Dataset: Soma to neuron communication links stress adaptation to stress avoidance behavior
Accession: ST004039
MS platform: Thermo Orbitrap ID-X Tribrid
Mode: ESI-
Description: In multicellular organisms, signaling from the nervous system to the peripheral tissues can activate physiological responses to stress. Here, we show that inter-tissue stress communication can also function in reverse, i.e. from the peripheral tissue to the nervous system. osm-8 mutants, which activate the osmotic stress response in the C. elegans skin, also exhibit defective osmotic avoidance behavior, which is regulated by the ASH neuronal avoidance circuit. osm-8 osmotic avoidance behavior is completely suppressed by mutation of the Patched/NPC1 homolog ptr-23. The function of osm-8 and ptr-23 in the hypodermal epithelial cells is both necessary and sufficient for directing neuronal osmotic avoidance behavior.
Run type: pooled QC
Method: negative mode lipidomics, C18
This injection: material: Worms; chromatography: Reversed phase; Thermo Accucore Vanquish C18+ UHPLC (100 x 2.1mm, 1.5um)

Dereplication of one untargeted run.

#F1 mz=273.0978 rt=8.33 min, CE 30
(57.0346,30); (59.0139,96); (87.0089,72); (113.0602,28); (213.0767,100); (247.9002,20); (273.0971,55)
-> Main product ions: 213.0767 C10H13O5-, 113.0602 C6H9O2-, 87.0089 C3H3O3-, 59.0139 C2H3O2-, 57.0346 C3H5O-. The ion is C12H17O7-. Confidence 0.99.

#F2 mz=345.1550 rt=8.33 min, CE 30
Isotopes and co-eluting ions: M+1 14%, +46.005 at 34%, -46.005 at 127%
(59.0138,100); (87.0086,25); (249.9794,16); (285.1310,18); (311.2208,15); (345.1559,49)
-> Fragments: 87.0086 C3H3O3-, 59.0138 C2H3O2-. The ion is C16H25O8-. Confidence 0.93.

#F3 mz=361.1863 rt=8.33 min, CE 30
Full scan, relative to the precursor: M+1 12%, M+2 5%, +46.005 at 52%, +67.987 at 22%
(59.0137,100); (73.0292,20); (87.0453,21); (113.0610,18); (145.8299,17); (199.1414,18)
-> Fragment formulas: 113.0610 C6H9O2-, 87.0453 C4H7O2-, 73.0292 C3H5O2-, 59.0137 C2H3O2-. The ion is C17H29O8-. Confidence 0.99.

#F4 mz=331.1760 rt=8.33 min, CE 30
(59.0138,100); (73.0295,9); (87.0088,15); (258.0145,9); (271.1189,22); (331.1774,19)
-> Main product ions: 271.1189 C13H19O6-, 87.0088 C3H3O3-, 73.0295 C3H5O2-, 59.0138 C2H3O2-. The ion is C16H27O7-. Confidence 0.98.

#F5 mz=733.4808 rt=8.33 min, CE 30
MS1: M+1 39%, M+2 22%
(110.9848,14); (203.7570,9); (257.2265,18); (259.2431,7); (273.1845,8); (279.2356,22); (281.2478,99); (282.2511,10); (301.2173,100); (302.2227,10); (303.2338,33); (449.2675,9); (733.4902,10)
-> Assigned ions: 303.2338 C20H31O2-, 301.2173 C20H29O2-, 281.2478 C18H33O2-, 257.2265 C19H29-. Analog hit: *OCC(COP(=O)(O)OC)O* with * = 2 chains, 40:7 in total | [M-H]- | delta -26.0157 | -C2H2. That gives C42H71O8P ([M-H]-). Probably C2H2 fewer; the site is not known. The formula is firmer than the structure.
